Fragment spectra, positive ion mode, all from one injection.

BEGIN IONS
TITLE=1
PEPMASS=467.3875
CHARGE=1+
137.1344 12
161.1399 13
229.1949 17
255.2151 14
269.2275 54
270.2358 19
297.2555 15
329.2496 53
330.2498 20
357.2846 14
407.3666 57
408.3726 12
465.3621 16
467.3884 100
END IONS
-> The ion is C32H51O2+. Estimated probability 0.94. Retention 15.5 min.
Peaks: 229.1949 C17H25+; 269.2275 C20H29+; 297.2555 C22H33+; 329.2496 C22H33O2+; 407.3666 C30H47+ (C2H4O2 lost); 467.3884 C32H51O2+ precursor

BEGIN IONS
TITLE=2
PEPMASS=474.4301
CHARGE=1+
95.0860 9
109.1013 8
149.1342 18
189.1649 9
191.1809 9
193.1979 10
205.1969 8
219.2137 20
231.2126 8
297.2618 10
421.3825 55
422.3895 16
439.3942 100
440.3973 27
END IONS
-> C31H56NO2+; most likely C31H52O2 as [M+NH4]+. No structure assigned. Estimated probability 0.99. Retention 15.7 min.
Peaks: 95.0860 C7H11+; 109.1013 C8H13+; 189.1649 C14H21+; 191.1809 C14H23+; 205.1969 C15H25+; 231.2126 C17H27+; 421.3825 C31H49+ (2 H2O + NH3 lost); 439.3942 C31H51O+ (H2O + NH3 lost)

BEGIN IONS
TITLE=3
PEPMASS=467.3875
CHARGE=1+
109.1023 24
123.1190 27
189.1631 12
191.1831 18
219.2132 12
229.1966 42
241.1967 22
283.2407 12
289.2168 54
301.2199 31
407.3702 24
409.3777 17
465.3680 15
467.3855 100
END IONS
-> The ion is C32H51O2+. Estimated probability 0.98. Retention 15.7 min.
Peaks: 109.1023 C8H13+; 189.1631 C14H21+; 229.1966 C17H25+; 241.1967 C18H25+; 283.2407 C21H31+; 289.2168 C19H29O2+; 407.3702 C30H47+ (C2H4O2 lost); 409.3777 C30H49+ (C2H2O2 lost); 467.3855 C32H51O2+ precursor

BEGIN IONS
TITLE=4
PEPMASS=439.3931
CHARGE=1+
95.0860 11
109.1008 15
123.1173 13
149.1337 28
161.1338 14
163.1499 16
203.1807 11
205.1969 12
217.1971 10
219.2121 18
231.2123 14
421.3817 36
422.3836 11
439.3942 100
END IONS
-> The ion is C31H51O+. Likely class: Prenol lipids. Estimated probability 1.00. Retention 15.7 min.
Peaks: 95.0860 C7H11+; 109.1008 C8H13+; 123.1173 C9H15+; 149.1337 C11H17+; 161.1338 C12H17+; 203.1807 C15H23+; 205.1969 C15H25+; 217.1971 C16H25+; 219.2121 C16H27+; 231.2123 C17H27+; 421.3817 C31H49+ (H2O lost); 439.3942 C31H51O+ precursor

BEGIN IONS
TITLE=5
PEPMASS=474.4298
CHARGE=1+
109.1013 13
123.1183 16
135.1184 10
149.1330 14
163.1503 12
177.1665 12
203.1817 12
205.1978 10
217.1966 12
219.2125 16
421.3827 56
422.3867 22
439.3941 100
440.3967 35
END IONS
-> C31H56NO2+; most likely C31H52O2 as [M+NH4]+. No structure assigned. Estimated probability 0.99. Retention 15.7 min.
Peaks: 109.1013 C8H13+; 123.1183 C9H15+; 135.1184 C10H15+; 149.1330 C11H17+; 217.1966 C16H25+; 219.2125 C16H27+; 421.3827 C31H49+ (2 H2O + NH3 lost); 439.3941 C31H51O+ (H2O + NH3 lost)

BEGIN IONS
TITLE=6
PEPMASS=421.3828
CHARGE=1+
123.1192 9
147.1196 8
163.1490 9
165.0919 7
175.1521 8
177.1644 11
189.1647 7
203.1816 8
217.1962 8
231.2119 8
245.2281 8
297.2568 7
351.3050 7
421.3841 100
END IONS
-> The ion is C31H49+. Estimated probability 0.93. Retention 15.7 min.
Peaks: 163.1490 C12H19+; 177.1644 C13H21+; 189.1647 C14H21+; 217.1962 C16H25+; 231.2119 C17H27+; 245.2281 C18H29+; 297.2568 C22H33+; 351.3050 C26H39+ (C5H10 lost); 421.3841 C31H49+ precursor

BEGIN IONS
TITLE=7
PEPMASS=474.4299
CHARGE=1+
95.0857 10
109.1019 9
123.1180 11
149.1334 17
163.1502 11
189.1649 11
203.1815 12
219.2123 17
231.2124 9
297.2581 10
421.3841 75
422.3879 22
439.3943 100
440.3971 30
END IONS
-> C31H56NO2+; most likely C31H52O2 as [M+NH4]+. No structure assigned. Estimated probability 0.99. Retention 15.7 min.
Peaks: 95.0857 C7H11+; 109.1019 C8H13+; 123.1180 C9H15+; 149.1334 C11H17+; 189.1649 C14H21+; 219.2123 C16H27+; 231.2124 C17H27+; 421.3841 C31H49+ (2 H2O + NH3 lost); 439.3943 C31H51O+ (H2O + NH3 lost)

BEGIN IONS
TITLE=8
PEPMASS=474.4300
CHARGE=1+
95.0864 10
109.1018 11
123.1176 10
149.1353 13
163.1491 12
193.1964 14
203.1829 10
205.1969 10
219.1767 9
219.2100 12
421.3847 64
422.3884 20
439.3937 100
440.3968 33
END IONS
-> C31H56NO2+; most likely C31H52O2 as [M+NH4]+. No structure assigned. Estimated probability 0.99. Retention 15.7 min.
Peaks: 95.0864 C7H11+; 109.1018 C8H13+; 123.1176 C9H15+; 163.1491 C12H19+; 193.1964 C14H25+; 205.1969 C15H25+; 219.2100 C16H27+; 421.3847 C31H49+ (2 H2O + NH3 lost); 439.3937 C31H51O+ (H2O + NH3 lost)

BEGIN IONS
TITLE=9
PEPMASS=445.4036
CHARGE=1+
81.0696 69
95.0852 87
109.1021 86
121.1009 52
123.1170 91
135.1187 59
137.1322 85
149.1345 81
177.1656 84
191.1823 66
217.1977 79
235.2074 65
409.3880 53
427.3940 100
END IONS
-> The ion is C30H53O2+. Likely class: Prenol lipids. Estimated probability 1.00. Retention 15.9 min.
Peaks: 81.0696 C6H9+; 95.0852 C7H11+; 109.1021 C8H13+; 121.1009 C9H13+; 123.1170 C9H15+; 137.1322 C10H17+; 235.2074 C16H27O+; 427.3940 C30H51O+ (H2O lost)

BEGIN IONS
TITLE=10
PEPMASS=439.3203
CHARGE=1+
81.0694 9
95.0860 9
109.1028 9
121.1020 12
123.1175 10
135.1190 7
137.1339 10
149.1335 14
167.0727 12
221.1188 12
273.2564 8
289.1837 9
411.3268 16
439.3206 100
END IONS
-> The ion is C29H43O3+. Estimated probability 1.00. Retention 16.2 min.
Candidates for C29H42O3 [M+H]+, with the chance of each: CC(C)=CCCC(C)=CCCC(C)=CCCC1(C)CCc2c(C=O)c(O)c(C)c(C)c2O1 (0.17); CC(C)=CCCC(C)=CCCC(C)=CCCC1(C)CCc2c(C)c(OC=O)cc(C)c2O1 (0.03); CC(C)=CCCC(C)=CCCC(C)=CCCC1(C)CCc2c(C)c(O)c(C=O)c(C)c2O1 (0.03); none of these (0.77)
Peaks: 81.0694 C6H9+; 95.0860 C7H11+; 109.1028 C8H13+; 121.1020 C9H13+; 123.1175 C9H15+; 137.1339 C10H17+; 149.1335 C11H17+; 221.1188 C13H17O3+; 273.2564 C20H33+; 411.3268 C28H43O2+ (CO lost); 439.3206 C29H43O3+ precursor

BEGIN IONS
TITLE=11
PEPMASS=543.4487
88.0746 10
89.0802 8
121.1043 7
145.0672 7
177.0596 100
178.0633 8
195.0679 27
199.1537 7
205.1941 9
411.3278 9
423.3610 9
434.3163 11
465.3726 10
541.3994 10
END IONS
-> Unknown. Retention 16.2 min.

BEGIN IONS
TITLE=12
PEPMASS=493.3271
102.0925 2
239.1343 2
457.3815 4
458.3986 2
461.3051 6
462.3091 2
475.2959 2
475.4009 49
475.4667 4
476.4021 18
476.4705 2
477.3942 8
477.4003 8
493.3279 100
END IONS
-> No annotation. Retention 16.2 min.

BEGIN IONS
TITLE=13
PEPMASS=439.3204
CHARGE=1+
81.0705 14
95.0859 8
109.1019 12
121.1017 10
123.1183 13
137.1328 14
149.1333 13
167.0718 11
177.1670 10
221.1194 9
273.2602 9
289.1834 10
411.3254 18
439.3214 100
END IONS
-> The ion is C29H43O3+. Estimated probability 1.00. Retention 16.2 min.
Candidates for C29H42O3 [M+H]+, with the chance of each: CC(C)=CCCC(C)=CCCC(C)=CCCC1(C)CCc2c(C=O)c(O)c(C)c(C)c2O1 (0.17); CC(C)=CCCC(C)=CCCC(C)=CCCC1(C)CCc2c(C)c(OC=O)cc(C)c2O1 (0.03); CC(C)=CCCC(C)=CCCC(C)=CCCC1(C)CCc2c(C)c(O)c(C=O)c(C)c2O1 (0.03); none of these (0.77)
Peaks: 81.0705 C6H9+; 95.0859 C7H11+; 109.1019 C8H13+; 121.1017 C9H13+; 123.1183 C9H15+; 137.1328 C10H17+; 149.1333 C11H17+; 167.0718 C9H11O3+; 221.1194 C13H17O3+; 273.2602 C20H33+; 411.3254 C28H43O2+ (CO lost); 439.3214 C29H43O3+ precursor

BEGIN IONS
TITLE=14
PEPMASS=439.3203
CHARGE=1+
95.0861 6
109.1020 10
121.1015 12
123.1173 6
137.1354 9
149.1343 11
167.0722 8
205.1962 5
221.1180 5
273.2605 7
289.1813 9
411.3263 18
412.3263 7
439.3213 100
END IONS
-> The ion is C29H43O3+. Estimated probability 1.00. Retention 16.5 min.
Candidates for C29H42O3 [M+H]+, with the chance of each: CC(C)=CCCC(C)=CCCC(C)=CCCC1(C)CCc2c(C=O)c(O)c(C)c(C)c2O1 (0.17); CC(C)=CCCC(C)=CCCC(C)=CCCC1(C)CCc2c(C)c(OC=O)cc(C)c2O1 (0.03); CC(C)=CCCC(C)=CCCC(C)=CCCC1(C)CCc2c(C)c(O)c(C=O)c(C)c2O1 (0.03); none of these (0.77)
Peaks: 95.0861 C7H11+; 109.1020 C8H13+; 121.1015 C9H13+; 123.1173 C9H15+; 205.1962 C15H25+; 221.1180 C13H17O3+; 289.1813 C18H25O3+; 411.3263 C28H43O2+ (CO lost); 439.3213 C29H43O3+ precursor

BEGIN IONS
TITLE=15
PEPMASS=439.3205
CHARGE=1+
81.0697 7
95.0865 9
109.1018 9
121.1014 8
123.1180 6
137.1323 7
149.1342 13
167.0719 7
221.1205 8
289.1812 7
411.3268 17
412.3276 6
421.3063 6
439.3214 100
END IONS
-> The ion is C29H43O3+. Estimated probability 1.00. Retention 16.5 min.
Candidates for C29H42O3 [M+H]+, with the chance of each: CC(C)=CCCC(C)=CCCC(C)=CCCC1(C)CCc2c(C=O)c(O)c(C)c(C)c2O1 (0.17); CC(C)=CCCC(C)=CCCC(C)=CCCC1(C)CCc2c(C)c(OC=O)cc(C)c2O1 (0.03); CC(C)=CCCC(C)=CCCC(C)=CCCC1(C)CCc2c(C)c(O)c(C=O)c(C)c2O1 (0.03); none of these (0.77)
Peaks: 81.0697 C6H9+; 95.0865 C7H11+; 109.1018 C8H13+; 121.1014 C9H13+; 123.1180 C9H15+; 137.1323 C10H17+; 289.1812 C18H25O3+; 411.3268 C28H43O2+ (CO lost); 421.3063 C29H41O2+ (H2O lost); 439.3214 C29H43O3+ precursor

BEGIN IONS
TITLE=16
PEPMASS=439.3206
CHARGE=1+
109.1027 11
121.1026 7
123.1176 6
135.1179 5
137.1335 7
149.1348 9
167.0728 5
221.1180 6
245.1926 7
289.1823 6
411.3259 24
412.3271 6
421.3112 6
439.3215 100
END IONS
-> The ion is C29H43O3+. Estimated probability 1.00. Retention 16.5 min.
Candidates for C29H42O3 [M+H]+, with the chance of each: CC(C)=CCCC(C)=CCCC(C)=CCCC1(C)CCc2c(C=O)c(O)c(C)c(C)c2O1 (0.17); CC(C)=CCCC(C)=CCCC(C)=CCCC1(C)CCc2c(C)c(OC=O)cc(C)c2O1 (0.03); CC(C)=CCCC(C)=CCCC(C)=CCCC1(C)CCc2c(C)c(O)c(C=O)c(C)c2O1 (0.03); none of these (0.77)
Peaks: 109.1027 C8H13+; 121.1026 C9H13+; 123.1176 C9H15+; 135.1179 C10H15+; 137.1335 C10H17+; 221.1180 C13H17O3+; 289.1823 C18H25O3+; 411.3259 C28H43O2+ (CO lost); 421.3112 C29H41O2+ (H2O lost); 439.3215 C29H43O3+ precursor

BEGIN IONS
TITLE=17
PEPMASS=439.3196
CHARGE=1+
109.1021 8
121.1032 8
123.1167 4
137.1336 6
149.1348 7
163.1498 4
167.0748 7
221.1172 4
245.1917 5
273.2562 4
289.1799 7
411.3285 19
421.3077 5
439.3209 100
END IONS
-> The ion is C29H43O3+. Estimated probability 1.00. Retention 16.5 min.
Candidates for C29H42O3 [M+H]+, with the chance of each: CC(C)=CCCC(C)=CCCC(C)=CCCC1(C)CCc2c(C=O)c(O)c(C)c(C)c2O1 (0.17); CC(C)=CCCC(C)=CCCC(C)=CCCC1(C)CCc2c(C)c(OC=O)cc(C)c2O1 (0.03); CC(C)=CCCC(C)=CCCC(C)=CCCC1(C)CCc2c(C)c(O)c(C=O)c(C)c2O1 (0.03); none of these (0.77)
Peaks: 109.1021 C8H13+; 123.1167 C9H15+; 137.1336 C10H17+; 221.1172 C13H17O3+; 245.1917 C17H25O+; 273.2562 C20H33+; 289.1799 C18H25O3+; 411.3285 C28H43O2+ (CO lost); 421.3077 C29H41O2+ (H2O lost); 439.3209 C29H43O3+ precursor

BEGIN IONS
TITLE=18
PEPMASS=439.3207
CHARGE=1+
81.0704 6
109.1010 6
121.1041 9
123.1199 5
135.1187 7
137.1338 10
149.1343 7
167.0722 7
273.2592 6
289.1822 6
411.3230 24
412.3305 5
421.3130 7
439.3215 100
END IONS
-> The ion is C29H43O3+. Estimated probability 1.00. Retention 16.5 min.
Candidates for C29H42O3 [M+H]+, with the chance of each: CC(C)=CCCC(C)=CCCC(C)=CCCC1(C)CCc2c(C=O)c(O)c(C)c(C)c2O1 (0.17); CC(C)=CCCC(C)=CCCC(C)=CCCC1(C)CCc2c(C)c(OC=O)cc(C)c2O1 (0.03); CC(C)=CCCC(C)=CCCC(C)=CCCC1(C)CCc2c(C)c(O)c(C=O)c(C)c2O1 (0.03); none of these (0.77)
Peaks: 81.0704 C6H9+; 109.1010 C8H13+; 137.1338 C10H17+; 273.2592 C20H33+; 289.1822 C18H25O3+; 411.3230 C28H43O2+ (CO lost); 421.3130 C29H41O2+ (H2O lost); 439.3215 C29H43O3+ precursor

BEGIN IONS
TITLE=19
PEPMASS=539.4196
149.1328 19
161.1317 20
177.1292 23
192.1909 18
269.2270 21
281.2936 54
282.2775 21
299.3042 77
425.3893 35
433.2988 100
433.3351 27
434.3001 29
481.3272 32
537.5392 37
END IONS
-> Unassigned. Retention 16.5 min.

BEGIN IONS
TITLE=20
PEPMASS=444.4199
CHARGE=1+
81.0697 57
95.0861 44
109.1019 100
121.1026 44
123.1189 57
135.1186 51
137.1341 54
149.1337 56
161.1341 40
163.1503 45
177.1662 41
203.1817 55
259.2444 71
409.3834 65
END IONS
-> C30H54NO+; most likely C30H50O as [M+NH4]+. No structure assigned. Estimated probability 0.95. Retention 16.7 min.
Candidates, with the chance of each: 2,3-Oxidosqualene, CC(C)=CCCC(C)=CCCC(C)=CCCC=C(C)CCC=C(C)CCC1OC1(C)C as [M+NH4]+ (0.18); C=CC(C)(O)CCC=C(C)CCC=C(C)CCC=C(C)CCC=C(C)CCC=C(C)C as [M+NH4]+ (0.04); 12-hydroxysqualene, CC(C)=CCCC(C)=CCCC(C)=CCC(O)C=C(C)CCC=C(C)CCC=C(C)C as [M+NH4]+ (0.03); CC(C)=CCCC(C)(O)C1CCC2(C)C1CCC1C3(C)CCC(N)C(C)(C)C3CCC12C as [M+H]+ (0.03); none of these (0.72)
Peaks: 81.0697 C6H9+; 95.0861 C7H11+; 109.1019 C8H13+; 121.1026 C9H13+; 137.1341 C10H17+; 149.1337 C11H17+; 259.2444 C19H31+; 409.3834 C30H49+ (H2O + NH3 lost)

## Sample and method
MS platform: Maxis II q-TOF
Preparation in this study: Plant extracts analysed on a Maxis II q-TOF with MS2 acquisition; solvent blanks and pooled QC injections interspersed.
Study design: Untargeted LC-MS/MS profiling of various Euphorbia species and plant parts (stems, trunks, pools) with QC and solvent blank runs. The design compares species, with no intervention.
Run type: pooled QC
Data set: Various plant parts
Tags: Euphorbia, LC-MS
Accession: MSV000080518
